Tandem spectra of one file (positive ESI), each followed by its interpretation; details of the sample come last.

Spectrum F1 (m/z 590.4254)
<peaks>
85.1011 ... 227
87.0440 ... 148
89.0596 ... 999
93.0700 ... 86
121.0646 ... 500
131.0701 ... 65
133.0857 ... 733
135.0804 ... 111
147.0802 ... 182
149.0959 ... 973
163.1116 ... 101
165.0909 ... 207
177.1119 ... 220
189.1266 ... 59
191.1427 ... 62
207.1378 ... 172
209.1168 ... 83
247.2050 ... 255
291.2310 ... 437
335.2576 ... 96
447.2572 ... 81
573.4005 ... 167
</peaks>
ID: Ion formula C31H60NO9+; adduct and structure open. Retention 10.7 min.
Peak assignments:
- 85.1011 C6H13+
- 87.0440 C4H7O2+
- 93.0700 C7H9+
- 121.0646 C8H9O+
- 131.0701 C6H11O3+
- 135.0804 C9H11O+
- 147.0802 C10H11O+
- 149.0959 C10H13O+
- 163.1116 C11H15O+
- 165.0909 C10H13O2+
- 189.1266 C13H17O+
- 191.1427 C13H19O+
- 207.1378 C13H19O2+
- 209.1168 C12H17O3+
- 247.2050 C17H27O+
- 291.2310 C19H31O2+
- 447.2572 C22H39O9+
- 573.4005 C31H57O9+

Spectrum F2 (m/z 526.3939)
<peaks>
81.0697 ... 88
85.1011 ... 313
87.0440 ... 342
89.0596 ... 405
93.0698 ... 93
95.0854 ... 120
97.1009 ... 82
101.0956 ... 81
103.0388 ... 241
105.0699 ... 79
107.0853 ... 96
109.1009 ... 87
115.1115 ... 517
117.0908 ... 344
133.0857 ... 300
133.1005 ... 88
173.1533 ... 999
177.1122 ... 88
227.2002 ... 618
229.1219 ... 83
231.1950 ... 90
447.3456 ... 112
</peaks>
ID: Ion C26H56NO9+, likely [M+NH4]+ of C26H52O9; structure open. Retention 10.7 min.
Peak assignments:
- 81.0697 C6H9+
- 85.1011 C6H13+
- 87.0440 C4H7O2+
- 89.0596 C4H9O2+
- 93.0698 C7H9+
- 95.0854 C7H11+
- 97.1009 C7H13+
- 101.0956 C6H13O+
- 103.0388 C4H7O3+
- 105.0699 C8H9+
- 107.0853 C8H11+
- 109.1009 C8H13+
- 115.1115 C7H15O+
- 117.0908 C6H13O2+
- 173.1533 C10H21O2+
- 177.1122 C8H17O4+
- 227.2002 C14H27O2+
- 229.1219 C15H17O2+
- 231.1950 C13H27O3+

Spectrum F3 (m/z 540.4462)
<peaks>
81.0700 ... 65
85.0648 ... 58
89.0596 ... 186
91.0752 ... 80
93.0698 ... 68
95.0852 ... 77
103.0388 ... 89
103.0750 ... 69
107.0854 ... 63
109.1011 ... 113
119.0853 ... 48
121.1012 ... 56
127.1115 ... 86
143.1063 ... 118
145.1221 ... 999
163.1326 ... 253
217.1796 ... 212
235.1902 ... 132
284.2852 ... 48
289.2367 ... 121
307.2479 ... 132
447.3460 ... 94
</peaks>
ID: Ion C28H62NO8+, likely [M+NH4]+ of C28H58O8; structure open. Retention 10.9 min.
Structure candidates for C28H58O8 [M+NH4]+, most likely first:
- 23% Poly THF n7, OCCCCOCCCCOCCCCOCCCCOCCCCOCCCCOCCCCO
- 77% not listed
Peak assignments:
- 81.0700 C6H9+
- 85.0648 C5H9O+
- 91.0752 C4H11O2+
- 93.0698 C7H9+
- 95.0852 C7H11+
- 103.0388 C4H7O3+
- 103.0750 C5H11O2+
- 107.0854 C8H11+
- 109.1011 C8H13+
- 119.0853 C9H11+
- 127.1115 C8H15O+
- 143.1063 C8H15O2+
- 145.1221 C8H17O2+
- 163.1326 C8H19O3+
- 217.1796 C12H25O3+
- 235.1902 C12H27O4+
- 289.2367 C16H33O4+
- 307.2479 C16H35O5+

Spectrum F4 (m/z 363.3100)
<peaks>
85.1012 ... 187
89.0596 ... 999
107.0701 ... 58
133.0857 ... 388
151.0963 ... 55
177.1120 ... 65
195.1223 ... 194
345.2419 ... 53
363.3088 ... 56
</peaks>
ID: Ion formula C20H43O5+; adduct and structure open. Retention 10.9 min.
Peak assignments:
- 85.1012 C6H13+
- 107.0701 C4H11O3+
- 151.0963 C6H15O4+
- 195.1223 C8H19O5+
- 363.3088 C20H43O5+ (precursor)

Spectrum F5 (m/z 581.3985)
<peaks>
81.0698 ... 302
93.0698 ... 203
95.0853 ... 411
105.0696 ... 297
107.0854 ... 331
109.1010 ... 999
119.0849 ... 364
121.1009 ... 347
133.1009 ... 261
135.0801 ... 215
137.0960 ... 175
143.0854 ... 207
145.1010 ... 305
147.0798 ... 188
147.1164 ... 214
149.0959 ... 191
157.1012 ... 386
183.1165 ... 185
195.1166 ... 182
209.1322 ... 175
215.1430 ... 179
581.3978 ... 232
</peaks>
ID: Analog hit: Astaxanthin | CC(C=CC=C(C)C=CC1C(C)C(=O)C(=O)CC1(C)C)=CC=CC=C(C)C=CC=C(C)C=CC1C(C)C(=O)C(=O)CC1(C)C | [M+H]+ | delta -15.9949 | -O. Likely C40H52O3, observed as [M+H]+. Treat the relationship as a lead only. Retention 11.0 min.
Peak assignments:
- 81.0698 C6H9+
- 93.0698 C7H9+
- 95.0853 C7H11+
- 105.0696 C8H9+
- 107.0854 C8H11+
- 109.1010 C8H13+
- 119.0849 C9H11+
- 135.0801 C9H11O+
- 137.0960 C9H13O+
- 143.0854 C11H11+
- 147.1164 C11H15+
- 157.1012 C12H13+
- 183.1165 C14H15+
- 195.1166 C15H15+
- 209.1322 C16H17+
- 581.3978 C40H53O3+ (precursor)

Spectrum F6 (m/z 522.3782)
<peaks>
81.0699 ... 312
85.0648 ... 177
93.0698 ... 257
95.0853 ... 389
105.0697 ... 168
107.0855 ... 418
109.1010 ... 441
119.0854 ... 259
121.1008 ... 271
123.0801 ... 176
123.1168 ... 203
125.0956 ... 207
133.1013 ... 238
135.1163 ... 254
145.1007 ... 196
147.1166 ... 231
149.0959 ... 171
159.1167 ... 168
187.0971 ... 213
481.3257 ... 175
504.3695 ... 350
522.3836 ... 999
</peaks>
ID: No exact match. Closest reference: alisol A 24-acetate, CC(=O)OC(C(O)CC(C)C1=C2CC(O)C3C4(C)CCC(=O)C(C)(C)C4CCC3(C)C2(C)CC1)C(C)(C)O ([M+NH4]+ 550.4102), shifted by -28.0313 (-C2H4). Ion C30H52NO6+, neutral C30H48O6. Treat the relationship as a lead only. Retention 11.0 min.
Peak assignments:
- 81.0699 C6H9+
- 93.0698 C7H9+
- 95.0853 C7H11+
- 105.0697 C8H9+
- 107.0855 C8H11+
- 109.1010 C8H13+
- 119.0854 C9H11+
- 123.0801 C8H11O+
- 123.1168 C9H15+
- 125.0956 C8H13O+
- 135.1163 C10H15+
- 147.1166 C11H15+
- 149.0959 C10H13O+
- 522.3836 C30H52NO6+ (precursor)

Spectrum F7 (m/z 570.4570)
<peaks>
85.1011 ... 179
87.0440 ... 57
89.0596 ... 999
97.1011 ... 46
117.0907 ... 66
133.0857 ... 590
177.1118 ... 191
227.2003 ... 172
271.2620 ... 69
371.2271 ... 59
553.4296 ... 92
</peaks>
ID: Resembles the [M+NH4]+ spectrum of Polidocanol (CCCCCCCCCCCCOCCOCCOCCOCCOCCOCCOCCOCCOCCO, m/z 600.4681); the precursor differs by -CH2O. Ion C29H64NO9+, neutral C29H60O9. The formula is firmer than the structure. Retention 11.1 min.
Peak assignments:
- 85.1011 C6H13+
- 87.0440 C4H7O2+
- 89.0596 C4H9O2+
- 97.1011 C7H13+
- 117.0907 C6H13O2+
- 177.1118 C8H17O4+
- 271.2620 C17H35O2+
- 371.2271 C16H35O9+
- 553.4296 C29H61O9+

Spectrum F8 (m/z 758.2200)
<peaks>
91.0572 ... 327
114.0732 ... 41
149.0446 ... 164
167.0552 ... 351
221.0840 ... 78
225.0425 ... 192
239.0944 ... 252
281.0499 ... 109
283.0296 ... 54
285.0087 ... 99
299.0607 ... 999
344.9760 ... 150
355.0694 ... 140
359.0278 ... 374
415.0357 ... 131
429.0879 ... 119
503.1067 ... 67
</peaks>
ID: No confident match or formula. Retention 11.1 min.

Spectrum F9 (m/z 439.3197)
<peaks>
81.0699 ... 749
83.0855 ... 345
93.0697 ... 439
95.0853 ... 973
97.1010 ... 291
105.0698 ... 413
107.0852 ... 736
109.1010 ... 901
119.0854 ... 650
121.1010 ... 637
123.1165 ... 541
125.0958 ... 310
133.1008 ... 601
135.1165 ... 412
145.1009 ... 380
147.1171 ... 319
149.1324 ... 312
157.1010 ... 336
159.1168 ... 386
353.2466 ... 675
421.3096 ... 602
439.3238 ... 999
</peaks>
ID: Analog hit: a known compound | CC(=CCCC(C)C1CCC2(C)C3=CCC4C(C)(C)C(=O)CCC4(C)C3CCC12C)C(=O)O | [M+H]+ | delta -16.0313 | -CH4. So [M+H]+ of C29H42O3. The formula is firmer than the structure. Retention 11.2 min.
Peak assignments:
- 81.0699 C6H9+
- 83.0855 C6H11+
- 93.0697 C7H9+
- 95.0853 C7H11+
- 105.0698 C8H9+
- 107.0852 C8H11+
- 109.1010 C8H13+
- 119.0854 C9H11+
- 123.1165 C9H15+
- 135.1165 C10H15+
- 147.1171 C11H15+
- 149.1324 C11H17+
- 157.1010 C12H13+
- 421.3096 C29H41O2+
- 439.3238 C29H43O3+ (precursor)

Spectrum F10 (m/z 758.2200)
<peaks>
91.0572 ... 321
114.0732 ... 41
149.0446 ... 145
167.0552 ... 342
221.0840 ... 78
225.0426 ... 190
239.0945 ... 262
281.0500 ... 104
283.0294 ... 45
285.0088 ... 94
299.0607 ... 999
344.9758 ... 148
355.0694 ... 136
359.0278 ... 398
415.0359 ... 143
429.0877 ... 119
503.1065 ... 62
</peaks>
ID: Not annotated. Retention 11.2 min.

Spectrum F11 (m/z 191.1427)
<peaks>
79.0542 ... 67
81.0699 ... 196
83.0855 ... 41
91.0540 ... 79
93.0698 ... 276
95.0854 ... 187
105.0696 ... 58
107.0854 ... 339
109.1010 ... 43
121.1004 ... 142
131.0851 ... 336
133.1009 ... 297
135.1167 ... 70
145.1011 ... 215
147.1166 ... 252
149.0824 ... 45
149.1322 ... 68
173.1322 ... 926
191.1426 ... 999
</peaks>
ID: Ion formula C13H19O+; adduct and structure open. Retention 11.4 min.
Peak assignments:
- 79.0542 C6H7+
- 81.0699 C6H9+
- 83.0855 C6H11+
- 91.0540 C7H7+
- 93.0698 C7H9+
- 95.0854 C7H11+
- 105.0696 C8H9+
- 107.0854 C8H11+
- 109.1010 C8H13+
- 131.0851 C10H11+
- 135.1167 C10H15+
- 147.1166 C11H15+
- 149.1322 C11H17+
- 173.1322 C13H17+
- 191.1426 C13H19O+ (precursor)

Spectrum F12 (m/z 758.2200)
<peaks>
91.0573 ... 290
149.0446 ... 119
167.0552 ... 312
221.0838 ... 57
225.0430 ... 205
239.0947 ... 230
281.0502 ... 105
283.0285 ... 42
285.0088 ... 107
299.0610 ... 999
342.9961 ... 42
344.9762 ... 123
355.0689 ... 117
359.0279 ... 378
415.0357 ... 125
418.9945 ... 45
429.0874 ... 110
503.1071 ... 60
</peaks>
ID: Unassigned. Retention 11.6 min.

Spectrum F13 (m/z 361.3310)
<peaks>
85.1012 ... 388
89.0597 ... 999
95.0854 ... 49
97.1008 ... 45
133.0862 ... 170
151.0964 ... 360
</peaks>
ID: Ion formula C21H45O4+; adduct and structure open. Retention 11.6 min.
Peak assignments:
- 85.1012 C6H13+
- 95.0854 C7H11+
- 97.1008 C7H13+
- 151.0964 C6H15O4+

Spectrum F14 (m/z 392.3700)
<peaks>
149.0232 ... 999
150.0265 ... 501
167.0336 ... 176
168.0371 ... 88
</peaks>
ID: Not annotated. Retention 11.9 min.

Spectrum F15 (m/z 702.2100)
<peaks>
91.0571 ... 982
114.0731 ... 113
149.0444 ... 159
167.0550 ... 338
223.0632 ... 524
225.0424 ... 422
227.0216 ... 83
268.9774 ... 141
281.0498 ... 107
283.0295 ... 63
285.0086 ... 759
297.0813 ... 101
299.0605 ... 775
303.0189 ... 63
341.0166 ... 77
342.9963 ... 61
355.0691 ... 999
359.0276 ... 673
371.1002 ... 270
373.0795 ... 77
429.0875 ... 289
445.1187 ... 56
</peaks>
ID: Not annotated. Retention 11.9 min.

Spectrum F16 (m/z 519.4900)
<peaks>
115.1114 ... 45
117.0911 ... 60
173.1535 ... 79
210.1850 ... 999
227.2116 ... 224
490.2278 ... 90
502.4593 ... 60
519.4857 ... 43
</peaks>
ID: Ion formula C33H63N2O2+; adduct and structure open. Retention 12.1 min.
Peak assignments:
- 115.1114 C7H15O+
- 117.0911 C6H13O2+
- 173.1535 C10H21O2+
- 210.1850 C13H24NO+
- 227.2116 C13H27N2O+
- 502.4593 C33H60NO2+
- 519.4857 C33H63N2O2+ (precursor)

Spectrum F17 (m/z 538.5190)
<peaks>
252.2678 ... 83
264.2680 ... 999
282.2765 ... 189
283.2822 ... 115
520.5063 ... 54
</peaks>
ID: [M+H]+ of Cer 18:1;O2/16:0, C34H67NO3; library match, given at the level the spectrum supports. Retention 12.3 min.
Peak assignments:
- 252.2678 C17H34N+
- 264.2680 C18H34N+
- 520.5063 C34H66NO2+

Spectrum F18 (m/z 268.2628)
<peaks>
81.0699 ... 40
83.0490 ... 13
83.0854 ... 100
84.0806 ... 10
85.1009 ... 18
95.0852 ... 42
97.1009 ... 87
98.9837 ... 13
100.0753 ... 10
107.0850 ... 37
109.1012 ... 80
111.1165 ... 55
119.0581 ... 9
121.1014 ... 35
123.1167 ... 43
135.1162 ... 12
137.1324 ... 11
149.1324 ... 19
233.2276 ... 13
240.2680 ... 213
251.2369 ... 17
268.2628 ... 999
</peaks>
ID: Ion formula C17H34NO+; adduct and structure open. Retention 12.4 min.
Peak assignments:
- 81.0699 C6H9+
- 83.0490 C5H7O+
- 83.0854 C6H11+
- 84.0806 C5H10N+
- 85.1009 C6H13+
- 95.0852 C7H11+
- 97.1009 C7H13+
- 100.0753 C5H10NO+
- 107.0850 C8H11+
- 109.1012 C8H13+
- 111.1165 C8H15+
- 123.1167 C9H15+
- 135.1162 C10H15+
- 137.1324 C10H17+
- 240.2680 C16H34N+
- 251.2369 C17H31O+
- 268.2628 C17H34NO+ (precursor)

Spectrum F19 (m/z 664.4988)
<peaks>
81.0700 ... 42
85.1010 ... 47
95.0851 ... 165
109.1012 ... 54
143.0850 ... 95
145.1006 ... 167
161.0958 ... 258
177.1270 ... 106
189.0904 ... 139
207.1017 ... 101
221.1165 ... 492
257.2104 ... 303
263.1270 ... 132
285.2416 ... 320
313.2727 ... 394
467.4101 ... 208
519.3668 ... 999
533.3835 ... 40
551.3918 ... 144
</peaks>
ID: [M+NH4]+ of MGDG 12:0_14:0, C35H66O10 (rule-based lipid annotation). Retention 12.5 min.
Peak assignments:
- 81.0700 C6H9+
- 85.1010 C6H13+
- 95.0851 C7H11+
- 109.1012 C8H13+
- 143.0850 C11H11+
- 161.0958 C11H13O+
- 177.1270 C12H17O+
- 189.0904 C12H13O2+
- 207.1017 C12H15O3+
- 221.1165 C13H17O3+
- 257.2104 C15H29O3+
- 263.1270 C15H19O4+
- 285.2416 C17H33O3+
- 313.2727 C19H37O3+
- 467.4101 C29H55O4+
- 533.3835 C32H53O6+
- 551.3918 C32H55O7+

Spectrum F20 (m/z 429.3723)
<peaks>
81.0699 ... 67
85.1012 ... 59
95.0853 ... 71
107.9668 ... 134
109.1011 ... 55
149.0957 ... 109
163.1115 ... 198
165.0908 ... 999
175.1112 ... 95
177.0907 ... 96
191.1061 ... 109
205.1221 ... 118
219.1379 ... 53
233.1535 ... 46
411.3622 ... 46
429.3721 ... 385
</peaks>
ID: Ion formula C29H49O2+; adduct and structure open. Likely class: Prenol lipids. Retention 12.7 min.
Peak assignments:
- 81.0699 C6H9+
- 85.1012 C6H13+
- 95.0853 C7H11+
- 109.1011 C8H13+
- 149.0957 C10H13O+
- 163.1115 C11H15O+
- 165.0908 C10H13O2+
- 175.1112 C12H15O+
- 177.0907 C11H13O2+
- 191.1061 C12H15O2+
- 205.1221 C13H17O2+
- 219.1379 C14H19O2+
- 233.1535 C15H21O2+
- 411.3622 C29H47O+
- 429.3721 C29H49O2+ (precursor)
